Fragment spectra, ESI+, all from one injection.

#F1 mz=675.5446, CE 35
#1 184.0736 100 (C5H15NO4P+)
#2 86.0964 9 (C5H12N+)
#3 124.9999 6 (C2H6O4P+)
#4 675.5458 2 (C37H76N2O6P+ precursor)
Call: Likely formula C37H75N2O6P ([M+H]+, ion C37H76N2O6P+). Estimated probability 0.96. Elutes at 5.3 min.

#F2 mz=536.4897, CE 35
#1 89.0597 100
#2 71.0855 86 (C5H11+)
#3 133.0858 64
#4 85.1012 64 (C6H13+)
#5 73.0283 36 (C3H5O2+)
#6 117.0910 31 (C6H13O2+)
#7 177.1122 24
#8 269.2844 19 (C18H37O+)
#9 519.4644 18
#10 479.8695 16
Call: Likely formula C30H62O6 ([M+NH4]+, ion C30H66NO6+). Likely class: Organooxygen compounds. Estimated probability 0.91. Elutes at 5.1 min.
Chance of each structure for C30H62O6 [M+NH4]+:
- CCCCCCCCCCCCCCCCCCCCOCCOCCOCCOCCOCCO (in silico) (0.17)
- something else (0.83)

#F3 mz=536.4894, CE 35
#1 89.0596 100
#2 133.0860 60
#3 71.0855 54 (C5H11+)
#4 85.1012 34 (C6H13+)
#5 117.0909 16 (C6H13O2+)
#6 134.0891 14
#7 177.1121 14
#8 87.0440 11 (C4H7O2+)
#9 266.7383 11
#10 301.2025 10
Call: Likely formula C30H62O6 ([M+NH4]+, ion C30H66NO6+). Estimated probability 0.91. Elutes at 5.2 min.
Chance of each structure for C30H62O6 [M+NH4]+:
- CCCCCCCCCCCCCCCCCCCCOCCOCCOCCOCCOCCO (in silico) (0.17)
- something else (0.83)

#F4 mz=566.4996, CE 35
#1 85.1011 100 (C6H13+)
#2 299.2945 63 (C19H39O2+)
#3 117.0909 40 (C6H13O2+)
#4 183.2112 32 (C13H27+)
#5 241.2528 26 (C16H33O+)
#6 89.0597 22
#7 113.1325 18 (C8H17+)
#8 165.0912 18 (C10H13O2+)
#9 549.4722 17 (C31H65O7+)
#10 452.7817 17
Call: Likely formula C31H64O7 ([M+NH4]+, ion C31H68NO7+). Estimated probability 0.92. Elutes at 4.3 min.
Chance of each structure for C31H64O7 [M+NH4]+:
- CCCCCCCCCCCCCOCC(C)OCC(C)OCC(C)OCC(C)OCC(C)OCC(C)O (in silico) (0.18)
- something else (0.82)

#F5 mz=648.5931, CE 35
#1 630.5824 100 (C41H76NO3+)
#2 648.5936 19 (C41H78NO4+ precursor)
#3 350.3424 11 (C23H44NO+)
#4 364.3207 4
#5 95.0854 3
#6 81.0698 3
#7 84.0806 3
#8 612.5728 3
Call: Likely formula C41H77NO4 ([M+H]+, ion C41H78NO4+). Estimated probability 0.87. Elutes at 4.7 min.

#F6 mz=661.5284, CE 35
#1 184.0735 100 (C5H15NO4P+)
#2 86.0964 10 (C5H12N+)
#3 124.9999 6 (C2H6O4P+)
#4 89.0596 6
#5 133.0861 4
#6 661.5372 2
#7 437.8643 2
Call: Likely formula C36H73N2O6P ([M+H]+, ion C36H74N2O6P+). Likely class: Sphingolipids. Estimated probability 0.98. Elutes at 4.7 min.

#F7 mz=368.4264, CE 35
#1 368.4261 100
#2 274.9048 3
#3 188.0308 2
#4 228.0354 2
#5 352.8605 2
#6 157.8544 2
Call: No confident match or formula. Elutes at 4.1 min.

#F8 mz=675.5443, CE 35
#1 184.0735 100 (C5H15NO4P+)
#2 86.0964 8 (C5H12N+)
#3 124.9999 7 (C2H6O4P+)
#4 675.5446 3 (C37H76N2O6P+ precursor)
Call: SM 32:1;O2, C37H75N2O6P, [M+H]+; sphingomyelin by its class-specific fragments. Elutes at 5.2 min.

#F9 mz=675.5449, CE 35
#1 184.0735 100 (C5H15NO4P+)
#2 185.0768 32
#3 186.0781 15
#4 86.0964 11 (C5H12N+)
#5 124.9998 9 (C2H6O4P+)
#6 87.0996 3
#7 220.2471 3
#8 614.4885 3
#9 426.7290 3
#10 165.9182 3
Call: Level 3: SM 32:1;O2 | C37H75N2O6P | [M+H]+. Sum composition; the individual chains are not resolved. Elutes at 5.2 min.

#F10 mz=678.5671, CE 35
#1 615.4987 100 (C39H67O5+)
#2 597.4871 60 (C39H65O4+)
#3 337.2743 35 (C21H37O3+)
#4 335.2592 31 (C21H35O3+)
#5 261.2219 24 (C18H29O+)
#6 95.0855 20 (C7H11+)
#7 107.0853 18 (C8H11+)
#8 91.0542 17 (C7H7+)
#9 264.2678 15 (C18H34N+)
#10 93.0697 14 (C7H9+)
Call: Ion formula C41H76NO6+; adduct and structure open. Estimated probability 0.97. Elutes at 4.9 min.

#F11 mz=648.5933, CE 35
#1 630.5825 100 (C41H76NO3+)
#2 648.5923 33 (C41H78NO4+ precursor)
#3 350.3422 7 (C23H44NO+)
#4 81.0698 4 (C6H9+)
#5 95.0854 3
#6 84.0808 3
#7 364.3215 3
#8 79.0542 2
#9 93.0699 2
Call: Likely formula C41H77NO4 ([M+H]+, ion C41H78NO4+). Estimated probability 0.86. Elutes at 4.9 min.

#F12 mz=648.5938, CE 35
#1 630.5821 100 (C41H76NO3+)
#2 89.0593 9
#3 364.3192 8
#4 235.2504 8
#5 299.3313 7 (C20H43O+)
#6 257.7883 7
Call: Tentative composition C41H78NO4+. Estimated probability 0.87. Elutes at 4.3 min.

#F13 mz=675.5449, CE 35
#1 184.0735 100 (C5H15NO4P+)
#2 86.0964 9 (C5H12N+)
#3 124.9998 6 (C2H6O4P+)
#4 675.5460 3 (C37H76N2O6P+ precursor)
Call: Likely formula C37H75N2O6P ([M+H]+, ion C37H76N2O6P+). Estimated probability 0.96. Elutes at 5.3 min.

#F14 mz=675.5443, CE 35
#1 184.0735 100 (C5H15NO4P+)
#2 86.0964 9 (C5H12N+)
#3 124.9998 6 (C2H6O4P+)
#4 675.5437 3 (C37H76N2O6P+ precursor)
Call: Likely formula C37H75N2O6P ([M+H]+, ion C37H76N2O6P+). Estimated probability 0.96. Elutes at 5.4 min.

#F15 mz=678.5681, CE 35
#1 615.4981 100 (C39H67O5+)
#2 597.4884 79 (C39H65O4+)
#3 337.2738 72 (C21H37O3+)
#4 335.2592 57 (C21H35O3+)
#5 261.2216 29 (C18H29O+)
#6 109.1008 20 (C8H13+)
#7 666.4130 19
#8 395.9974 19
#9 93.0700 16 (C7H9+)
#10 666.3486 16
Call: Likely formula C41H72O6 ([M+NH4]+, ion C41H76NO6+). Estimated probability 0.93. Elutes at 4.8 min.

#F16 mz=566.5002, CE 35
#1 85.1011 100 (C6H13+)
#2 299.2947 72 (C19H39O2+)
#3 117.0909 41 (C6H13O2+)
#4 241.2527 30 (C16H33O+)
#5 549.4729 20 (C31H65O7+)
#6 183.2109 19 (C13H27+)
#7 165.0910 18 (C10H13O2+)
#8 452.7849 14
#9 99.1170 13 (C7H15+)
#10 113.1326 11 (C8H17+)
Call: Likely formula C31H64O7 ([M+NH4]+, ion C31H68NO7+). Likely class: Organooxygen compounds. Estimated probability 0.92. Elutes at 4.2 min.
Chance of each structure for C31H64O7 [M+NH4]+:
- CCCCCCCCCCCCCOCC(C)OCC(C)OCC(C)OCC(C)OCC(C)OCC(C)O (in silico) (0.18)
- something else (0.82)

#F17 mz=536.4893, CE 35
#1 89.0596 100
#2 71.0854 58 (C5H11+)
#3 133.0858 56
#4 85.1011 50 (C6H13+)
#5 117.0910 20 (C6H13O2+)
#6 177.1123 15
#7 340.6533 13
#8 519.4620 13 (C30H63O6+)
#9 73.0283 13 (C3H5O2+)
#10 99.1169 12 (C7H15+)
Call: Likely formula C30H62O6 ([M+NH4]+, ion C30H66NO6+). Estimated probability 0.92. Elutes at 5.0 min.
Chance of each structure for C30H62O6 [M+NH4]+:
- CCCCCCCCCCCCCCCCCCCCOCCOCCOCCOCCOCCO (in silico) (0.17)
- something else (0.83)

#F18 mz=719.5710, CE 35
#1 184.0748 100 (C12H10NO+)
#2 86.0970 8 (C5H12N+)
#3 125.0007 7 (C2H6O4P+)
#4 89.0601 2
Call: Likely formula C39H79N2O7P ([M+H]+, ion C39H80N2O7P+). Estimated probability 0.90. Elutes at 4.7 min.

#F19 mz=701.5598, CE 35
#1 184.0748 100 (C12H10NO+)
#2 86.0970 9 (C5H12N+)
#3 125.0007 6 (C2H6O4P+)
#4 701.5657 3 (C39H78N2O6P+ precursor)
Call: [M+H]+ of SM 34:2;O2, C39H77N2O6P. Estimated probability 0.97. Elutes at 5.5 min.

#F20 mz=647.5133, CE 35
#1 184.0734 100 (C5H15NO4P+)
#2 86.0963 14 (C5H12N+)
#3 124.9999 8 (C2H6O4P+)
#4 133.0860 3
#5 89.0596 3
#6 177.1129 3
#7 271.1285 3
#8 183.1722 3
#9 192.9723 2
#10 182.9675 2
Call: Level 3: SM 30:1;O2 | C35H71N2O6P | [M+H]+. Sum composition; the individual chains are not resolved. Elutes at 4.2 min.

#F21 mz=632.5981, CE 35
#1 614.5876 100 (C41H76NO2+)
#2 632.5979 95 (C41H78NO3+ precursor)
#3 350.3428 22 (C23H44NO+)
#4 101.1123 13
#5 348.3267 12 (C23H42NO+)
#6 429.9323 11
#7 624.2805 10
#8 401.1275 10
#9 258.2225 10 (C18H28N+)
#10 123.8312 9
Call: Ion formula C41H78NO3+; adduct and structure open. Estimated probability 0.97. Elutes at 4.4 min.
Chance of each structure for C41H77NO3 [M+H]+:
- CCCCCCCCC=CCCCCCCCC(=O)C(C)(C(=O)CCCCCCCC=CCCCCCCCC)N(C)C(C)O (0.07)
- CCCCCCCCC=CCCCCCCCC(=O)C(C)(C(=O)CCCCCCCC=CCCCCCCCC)C(C)(O)CN (0.03)
- something else (0.90)

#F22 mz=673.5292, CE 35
#1 184.0735 100 (C5H15NO4P+)
#2 86.0964 15 (C5H12N+)
#3 185.0770 14
#4 89.0598 11
#5 124.9998 8 (C2H6O4P+)
#6 133.0858 6
#7 329.3564 5
#8 392.2463 4
#9 88.9694 4
#10 633.8900 4
Call: Fragments are those of a sphingomyelin. Mass fits SM 32:2;O2, C37H73N2O6P, as [M+H]+. Sum composition; the individual chains are not resolved. Elutes at 4.3 min.

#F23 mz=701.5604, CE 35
#1 184.0747 100 (C12H10NO+)
#2 89.0602 47
#3 133.0868 34
#4 185.0781 26
#5 177.1135 17
#6 186.0791 12
#7 86.0969 10 (C5H12N+)
#8 87.0446 10 (C4H7O2+)
#9 125.0007 8 (C2H6O4P+)
#10 221.1400 7
Call: Fragments are those of a sphingomyelin. Mass fits SM 34:2;O2, C39H77N2O6P, as [M+H]+. Elutes at 5.4 min.

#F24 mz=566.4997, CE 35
#1 85.1011 100 (C6H13+)
#2 299.2944 71 (C19H39O2+)
#3 241.2531 42 (C16H33O+)
#4 549.4747 41
#5 117.0909 33 (C6H13O2+)
#6 165.0912 23 (C10H13O2+)
#7 89.0596 21
#8 127.1486 18 (C9H19+)
#9 312.0323 15
#10 199.8934 15
Call: Likely formula C31H64O7 ([M+NH4]+, ion C31H68NO7+). Estimated probability 0.92. Elutes at 4.1 min.
Chance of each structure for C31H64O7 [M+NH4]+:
- CCCCCCCCCCCCCOCC(C)OCC(C)OCC(C)OCC(C)OCC(C)OCC(C)O (in silico) (0.18)
- something else (0.82)

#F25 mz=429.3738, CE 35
#1 165.0910 100 (C10H13O2+)
#2 429.3735 66 (C29H49O2+ precursor)
#3 163.1119 22 (C11H15O+)
#4 205.1222 18 (C13H17O2+)
#5 177.0909 15 (C11H13O2+)
#6 149.0958 13 (C10H13O+)
#7 201.1279 8 (C14H17O+)
#8 261.1864 6
#9 189.1279 6 (C13H17O+)
#10 411.3626 6 (C29H47O+)
Call: Ion formula C29H49O2+; adduct and structure open. Possibly formed in the source. Estimated probability 0.98. Elutes at 5.5 min.

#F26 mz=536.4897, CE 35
#1 89.0597 100
#2 133.0860 43
#3 71.0854 42 (C5H11+)
#4 85.1011 34 (C6H13+)
#5 177.1122 30
#6 87.0441 24 (C4H7O2+)
#7 90.0631 17
#8 73.0282 15 (C3H5O2+)
#9 117.0910 15 (C6H13O2+)
#10 220.9402 13
Call: Likely formula C30H62O6 ([M+NH4]+, ion C30H66NO6+). Estimated probability 0.92. Elutes at 5.2 min.
Chance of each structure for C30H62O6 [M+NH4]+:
- CCCCCCCCCCCCCCCCCCCCOCCOCCOCCOCCOCCO (in silico) (0.17)
- something else (0.83)

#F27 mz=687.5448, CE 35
#1 184.0728 100 (C5H15NO4P+)
#2 89.0597 93
#3 133.0860 52
#4 360.0274 52
#5 602.4439 50
#6 177.1133 48
#7 112.9254 46
#8 91.0098 44
#9 111.8718 42
Call: [M+H]+ of SM 33:2;O2, C38H75N2O6P (rule-based lipid annotation). Elutes at 5.0 min.

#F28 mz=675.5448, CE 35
#1 184.0735 100 (C5H15NO4P+)
#2 86.0964 7 (C5H12N+)
#3 124.9998 5 (C2H6O4P+)
#4 89.0596 4
#5 133.0860 3
#6 587.4201 3
Call: Level 3: SM 32:1;O2 | C37H75N2O6P | [M+H]+. Sum composition; the individual chains are not resolved. Elutes at 5.5 min.

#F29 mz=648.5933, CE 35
#1 630.5822 100 (C41H76NO3+)
#2 648.5908 26 (C41H78NO4+ precursor)
#3 613.4827 9
#4 350.3422 8 (C23H44NO+)
#5 95.0854 5 (C7H11+)
#6 81.0697 5 (C6H9+)
#7 364.3217 3
#8 612.5691 3
#9 179.1433 3
#10 366.3369 3
Call: Likely formula C41H77NO4 ([M+H]+, ion C41H78NO4+). Estimated probability 0.85. Elutes at 4.8 min.

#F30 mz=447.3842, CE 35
#1 447.3842 100 (C29H51O3+ precursor)
#2 139.0753 22 (C8H11O2+)
#3 139.0390 9 (C7H7O3+)
#4 121.0649 8 (C8H9O+)
#5 181.0860 8 (C10H13O3+)
#6 69.0698 8 (C5H9+)
#7 165.0910 8 (C10H13O2+)
#8 83.0490 7 (C5H7O+)
#9 181.0493 7
#10 135.0802 6 (C9H11O+)
Call: Ion formula C29H51O3+; adduct and structure open. Estimated probability 0.93. Elutes at 4.9 min.
Chance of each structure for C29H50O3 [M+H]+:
- Tocopherylquinone, CC1=C(C)C(=O)C(CCC(C)(O)CCCC(C)CCCC(C)CCCC(C)C)=C(C)C1=O (0.20)
- Cc1c(O)c(C)c2c(c1CO)OC(C)(CCCC(C)CCCC(C)CCCC(C)C)CC2 (0.11)
- Cc1c(C)c2c(c(C)c1O)CCC(C)(CCCC(C)CC(O)CC(C)CCCC(C)C)O2 (0.10)
- 13-hydroxy-alpha-tocopherol, Cc1c(C)c2c(c(C)c1O)CCC(C)(CCCC(C)CCCC(C)CCCC(C)CO)O2 (0.10)
- Cc1c(C)c2c(c(C)c1OO)CCC(C)(CCCC(C)CCCC(C)CCCC(C)C)O2 (0.09)
- something else (0.40)

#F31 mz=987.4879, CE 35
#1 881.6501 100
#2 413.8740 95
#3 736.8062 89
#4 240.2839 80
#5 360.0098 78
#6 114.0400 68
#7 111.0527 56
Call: Unassigned. Elutes at 4.4 min.

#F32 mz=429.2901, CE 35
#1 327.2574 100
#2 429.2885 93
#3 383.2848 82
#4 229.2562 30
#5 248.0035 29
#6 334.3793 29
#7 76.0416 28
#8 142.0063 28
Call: No annotation. Elutes at 4.5 min.

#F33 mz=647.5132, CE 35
#1 184.0735 100 (C5H15NO4P+)
#2 89.0596 25
#3 133.0859 9
#4 86.0963 9 (C5H12N+)
#5 631.9329 9
#6 243.9630 9
#7 202.7842 8
#8 324.7404 8
#9 406.7506 7
#10 202.1768 7
Call: Likely formula C35H71N2O6P ([M+H]+, ion C35H72N2O6P+). Estimated probability 0.93. Elutes at 4.3 min.

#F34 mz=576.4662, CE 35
#1 105.0003 100 (C3H5O2S+)
#2 531.4081 62 (C30H59O5S+)
#3 345.2098 28
#4 73.0282 15 (C3H5O2+)
#5 273.1883 14 (C15H29O2S+)
#6 291.1988 13 (C15H31O3S+)
#7 85.1010 11 (C6H13+)
#8 111.1167 9 (C8H15+)
#9 97.1010 9 (C7H13+)
#10 89.0595 7
Call: Likely formula C32H62O5S ([M+NH4]+, ion C32H66NO5S+). Estimated probability 0.94. Elutes at 5.6 min.

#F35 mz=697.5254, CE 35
#1 638.4532 100 (C34H66NNaO6P+)
#2 514.4601 86
#3 697.5250 83 (C37H75N2NaO6P+ precursor)
#4 146.9819 16 (C2H5NaO4P+)
#5 86.0965 12 (C5H12N+)
#6 307.9431 11
#7 222.9671 10
#8 178.1163 9
#9 190.9359 9
#10 92.0867 8
Call: [M+Na]+ of SM 32:1;O2, C37H75N2O6P. Estimated probability 0.93. Elutes at 5.3 min.

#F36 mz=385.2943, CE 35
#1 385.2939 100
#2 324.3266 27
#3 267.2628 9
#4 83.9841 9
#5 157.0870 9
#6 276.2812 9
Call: Unassigned. Elutes at 4.7 min.

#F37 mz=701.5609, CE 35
#1 184.0748 100 (C12H10NO+)
#2 86.0970 9 (C5H12N+)
#3 125.0007 6 (C2H6O4P+)
#4 701.5646 4 (C39H78N2O6P+ precursor)
Call: [M+H]+ of SM 34:2;O2, C39H77N2O6P. Estimated probability 0.97. Elutes at 5.3 min.

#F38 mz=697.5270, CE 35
#1 638.4527 100 (C34H66NNaO6P+)
#2 697.5247 96 (C37H75N2NaO6P+ precursor)
#3 514.4602 72
#4 86.0963 17 (C5H12N+)
#5 146.9818 17 (C2H5NaO4P+)
#6 89.0597 12
#7 136.0351 7
#8 387.9872 6
Call: [M+Na]+ of SM 32:1;O2, C37H75N2O6P. Estimated probability 0.94. Elutes at 5.2 min.

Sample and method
Sample origin: Homo sapiens
Mass spectrometer: Obitrap ID-X Tribrid
Study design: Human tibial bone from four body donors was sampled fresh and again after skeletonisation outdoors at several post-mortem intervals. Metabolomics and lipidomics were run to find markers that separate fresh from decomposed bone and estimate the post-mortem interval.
Sample: method: reversed-phase C18, positive ESI, lipidomics; decomposition stage: Fresh; material: tibial bone; time: 2-10 days (fresh, pre-placement); clinical group: deceased body donor
Study: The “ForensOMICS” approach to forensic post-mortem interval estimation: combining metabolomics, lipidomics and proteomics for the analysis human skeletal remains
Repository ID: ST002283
